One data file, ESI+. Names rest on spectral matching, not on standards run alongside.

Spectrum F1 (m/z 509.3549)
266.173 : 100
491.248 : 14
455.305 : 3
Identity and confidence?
The ion is C26H50N2NaO6+. Another ion of the same compound would help confirm this. (p = 0.94). RT = 978 s

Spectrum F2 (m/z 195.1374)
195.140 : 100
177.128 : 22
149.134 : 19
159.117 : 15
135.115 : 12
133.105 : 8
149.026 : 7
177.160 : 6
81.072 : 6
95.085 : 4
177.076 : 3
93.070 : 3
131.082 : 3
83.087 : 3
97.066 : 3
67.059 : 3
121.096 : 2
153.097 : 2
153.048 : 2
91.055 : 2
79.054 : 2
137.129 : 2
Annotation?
The ion is C12H19O2+. (p = 1.00). RT = 987 s.
Annotated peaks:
- 79.054: C6H7+ (C6H12O2 lost)
- 83.087: C6H11+ (C6H8O2 lost)
- 91.055: C7H7+ (C5H12O2 lost)
- 93.070: C7H9+ (C5H10O2 lost)
- 95.085: C7H11+ (C5H8O2 lost)
- 97.066: C6H9O+ (C6H10O lost)
- 149.134: C11H17+ (CH2O2 lost)
- 159.117: C12H15+ (2 H2O lost)
- 177.128: C12H17O+ (H2O lost)
- 195.140: C12H19O2+ precursor

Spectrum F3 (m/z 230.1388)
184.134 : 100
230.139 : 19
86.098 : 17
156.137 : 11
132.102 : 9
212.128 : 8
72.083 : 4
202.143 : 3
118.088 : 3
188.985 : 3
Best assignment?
Likely formula C11H19NO4 ([M+H]+, ion C11H20NO4+). (p = 0.99). RT = 987 s.
Annotated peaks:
- 86.098: C5H12N+ (C6H8O4 lost)
- 132.102: C6H14NO2+ (C5H6O2 lost)
- 156.137: C9H18NO+ (C2H2O3 lost)
- 184.134: C10H18NO2+ (CH2O2 lost)
- 212.128: C11H18NO3+ (H2O lost)
- 230.139: C11H20NO4+ precursor

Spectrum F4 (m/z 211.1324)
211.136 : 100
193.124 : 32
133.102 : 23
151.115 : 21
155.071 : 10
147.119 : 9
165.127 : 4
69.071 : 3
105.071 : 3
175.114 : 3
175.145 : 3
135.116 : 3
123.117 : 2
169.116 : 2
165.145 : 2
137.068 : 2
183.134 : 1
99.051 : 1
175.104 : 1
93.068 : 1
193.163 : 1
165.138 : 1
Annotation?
[M+H]+ of Jasmonic acid (C12H18O3); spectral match. CCC=CCC1C(=O)CCC1CC(=O)O. RT = 968 s.
Annotated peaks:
- 69.071: C5H9+ from *CC=CCC
- 133.102: C10H13+ (C2H6O3 lost)
- 155.071: C8H11O3+ from *CC1C(=O)CCC1CC(=O)O
- 165.127: C11H17O+ (CH2O2 lost)
- 193.124: C12H17O2+ (H2O lost)

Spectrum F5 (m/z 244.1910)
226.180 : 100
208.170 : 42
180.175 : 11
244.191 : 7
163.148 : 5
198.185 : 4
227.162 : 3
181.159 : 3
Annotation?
Likely formula C13H25NO3 ([M+H]+, ion C13H26NO3+). (p = 0.97). RT = 976 s.
Annotated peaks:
- 163.148: C12H19+ (CH7NO3 lost)
- 180.175: C12H22N+ (CH2O2 + H2O lost)
- 198.185: C12H24NO+ (CH2O2 lost)
- 208.170: C13H22NO+ (2 H2O lost)
- 226.180: C13H24NO2+ (H2O lost)
- 244.191: C13H26NO3+ precursor
Ranked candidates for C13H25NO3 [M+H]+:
- 8% 13-amino-13-oxotridecanoic acid, NC(=O)CCCCCCCCCCCC(=O)O (in silico)
- 5% N-Undecanoylglycine, CCCCCCCCCCC(=O)NCC(=O)O
- 4% NCCCC(=O)CCCCCCCCC(=O)O (in silico)
- 83% something else

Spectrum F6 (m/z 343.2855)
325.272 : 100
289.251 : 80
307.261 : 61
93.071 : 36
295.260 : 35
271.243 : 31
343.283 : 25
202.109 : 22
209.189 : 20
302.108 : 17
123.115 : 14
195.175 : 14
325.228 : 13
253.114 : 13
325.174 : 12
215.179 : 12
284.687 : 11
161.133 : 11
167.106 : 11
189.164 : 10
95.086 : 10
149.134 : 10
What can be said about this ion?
Tentative composition C20H39O4+. (p = 0.83). RT = 973 s.
Annotated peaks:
- 93.071: C7H9+
- 95.086: C7H11+
- 123.115: C9H15+
- 149.134: C11H17+ (C9H22O4 lost)
- 161.133: C12H17+ (C8H22O4 lost)
- 167.106: C10H15O2+ (C10H24O2 lost)
- 195.175: C13H23O+ (C7H16O3 lost)
- 209.189: C14H25O+ (C6H14O3 lost)
- 271.243: C20H31+ (H8O4 lost)
- 289.251: C20H33O+ (3 H2O lost)
- 307.261: C20H35O2+ (2 H2O lost)
- 325.272: C20H37O3+ (H2O lost)
- 343.283: C20H39O4+ precursor

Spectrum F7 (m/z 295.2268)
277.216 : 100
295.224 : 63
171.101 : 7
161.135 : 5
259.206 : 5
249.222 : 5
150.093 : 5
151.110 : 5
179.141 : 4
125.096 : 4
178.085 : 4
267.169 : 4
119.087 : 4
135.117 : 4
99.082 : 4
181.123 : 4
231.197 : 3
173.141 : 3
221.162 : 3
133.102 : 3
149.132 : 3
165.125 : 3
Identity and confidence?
The ion is C18H31O3+. Class: Fatty Acyls. (p = 1.00). RT = 989 s.
Annotated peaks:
- 125.096: C8H13O+ (C10H18O2 lost)
- 171.101: C9H15O3+ (C9H16 lost)
- 179.141: C12H19O+ (C6H12O2 lost)
- 249.222: C17H29O+ (CH2O2 lost)
- 259.206: C18H27O+ (2 H2O lost)
- 277.216: C18H29O2+ (H2O lost)
- 295.224: C18H31O3+ precursor

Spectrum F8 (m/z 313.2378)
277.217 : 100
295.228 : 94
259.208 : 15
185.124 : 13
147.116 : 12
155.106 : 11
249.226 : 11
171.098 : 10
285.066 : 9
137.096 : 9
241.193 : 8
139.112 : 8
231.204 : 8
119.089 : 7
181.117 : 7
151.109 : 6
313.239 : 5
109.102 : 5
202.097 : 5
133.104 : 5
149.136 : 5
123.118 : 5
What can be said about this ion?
The ion is C18H33O4+. Another ion of the same compound would help confirm this. (p = 0.95). RT = 989 s.
Annotated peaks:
- 109.102: C8H13+
- 123.118: C9H15+ (C9H18O4 lost)
- 137.096: C9H13O+ (C9H20O3 lost)
- 139.112: C9H15O+ (C9H18O3 lost)
- 147.116: C11H15+ (C7H18O4 lost)
- 155.106: C9H15O2+ (C9H18O2 lost)
- 259.208: C18H27O+ (3 H2O lost)
- 277.217: C18H29O2+ (2 H2O lost)
- 295.228: C18H31O3+ (H2O lost)
- 313.239: C18H33O4+ precursor

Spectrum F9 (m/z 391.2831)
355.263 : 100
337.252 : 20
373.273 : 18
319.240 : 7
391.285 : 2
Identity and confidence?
Likely formula C24H38O4 ([M+H]+, ion C24H39O4+). (p = 1.00). RT = 968 s.
Annotated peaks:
- 319.240: C24H31+ (H8O4 lost)
- 337.252: C24H33O+ (3 H2O lost)
- 355.263: C24H35O2+ (2 H2O lost)
- 373.273: C24H37O3+ (H2O lost)
- 391.285: C24H39O4+ precursor
Ranked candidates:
- 24% 7alpha-hydroxy-3-oxo-5beta-cholan-24-oate, CC(CCC(=O)O)C1CCC2C3C(O)CC4CC(=O)CCC4(C)C3CCC12C as [M+H]+
- 21% 12alpha-hydroxy-3-oxo-5beta-cholan-24-oate, CC(CCC(=O)O)C1CCC2C3CCC4CC(=O)CCC4(C)C3CC(O)C12C as [M+H]+
- 8% 1alpha-Hydroxy-3-oxo-5beta-cholan-24-oic Acid, CC(CCC(=O)O)C1CCC2C3CCC4CC(=O)CC(O)C4(C)C3CCC12C as [M+H]+
- 7% cholic acid, CC(CCC(=O)O)C1CCC2C3C(O)CC4CC(O)CCC4(C)C3CC(O)C12C as [M+H-H2O]+
- 4% 6a,12a-Dihydroxylithocholic acid, CC(CCC(=O)O)C1CCC2C3CC(O)C4CC(O)CCC4(C)C3CC(O)C12C as [M+H-H2O]+
- 36% something else

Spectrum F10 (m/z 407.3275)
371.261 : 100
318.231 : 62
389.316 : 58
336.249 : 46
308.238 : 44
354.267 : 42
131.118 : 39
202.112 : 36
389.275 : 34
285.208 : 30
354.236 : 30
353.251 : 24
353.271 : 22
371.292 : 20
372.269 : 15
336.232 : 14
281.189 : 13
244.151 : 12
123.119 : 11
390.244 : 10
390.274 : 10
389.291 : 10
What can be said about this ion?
Unknown. RT = 964 s

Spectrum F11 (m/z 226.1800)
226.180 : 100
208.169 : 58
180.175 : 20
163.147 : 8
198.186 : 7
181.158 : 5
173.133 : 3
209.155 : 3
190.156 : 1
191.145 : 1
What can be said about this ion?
The ion is C13H24NO2+. (p = 1.00) Co-elutes with F5, which gives this ion as a fragment: possibly formed in the source. RT = 976 s.
Annotated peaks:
- 163.147: C12H19+ (CH5NO2 lost)
- 173.133: C13H17+ (2 H2O + NH3 lost)
- 180.175: C12H22N+ (CH2O2 lost)
- 181.158: C12H21O+ (CH3NO lost)
- 198.186: C12H24NO+ (CO lost)
- 208.169: C13H22NO+ (H2O lost)
- 209.155: C13H21O2+ (NH3 lost)
- 226.180: C13H24NO2+ precursor

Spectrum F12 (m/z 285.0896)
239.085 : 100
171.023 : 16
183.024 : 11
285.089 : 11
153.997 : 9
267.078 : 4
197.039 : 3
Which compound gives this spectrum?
Likely formula C12H16N2O4S ([M+H]+, ion C12H17N2O4S+). Class: Carboxylic acids and derivatives. (p = 0.99). RT = 981 s.
Annotated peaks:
- 153.997: C6H4NO2S+ (C6H13NO2 lost)
- 171.023: C6H7N2O2S+ (C6H10O2 lost)
- 183.024: C7H7N2O2S+ (C5H10O2 lost)
- 239.085: C11H15N2O2S+ (CH2O2 lost)
- 267.078: C12H15N2O3S+ (H2O lost)
- 285.089: C12H17N2O4S+ precursor
Ranked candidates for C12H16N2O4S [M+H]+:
- 19% CCC(C)C(NC(=O)c1cc(C(N)=O)cs1)C(=O)O
- 12% 3-methyl-2-[(2-nitrophenyl)sulfanylamino]pentanoic acid, CCC(C)C(NSc1ccccc1[N+](=O)[O-])C(=O)O
- 69% something else

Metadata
Species: Aspergillus sydowii
Mass spectrometer: TripleTOF 5600
Study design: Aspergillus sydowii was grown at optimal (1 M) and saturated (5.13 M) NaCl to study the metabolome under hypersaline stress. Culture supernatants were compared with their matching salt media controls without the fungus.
Material: culture supernatant
Treatment: 1 M NaCl (optimal)
Time: 4 days
Strain: EXF-12860
Method: TripleTOF 5600+ positive, Phenyl-Hexyl nanoLC
Data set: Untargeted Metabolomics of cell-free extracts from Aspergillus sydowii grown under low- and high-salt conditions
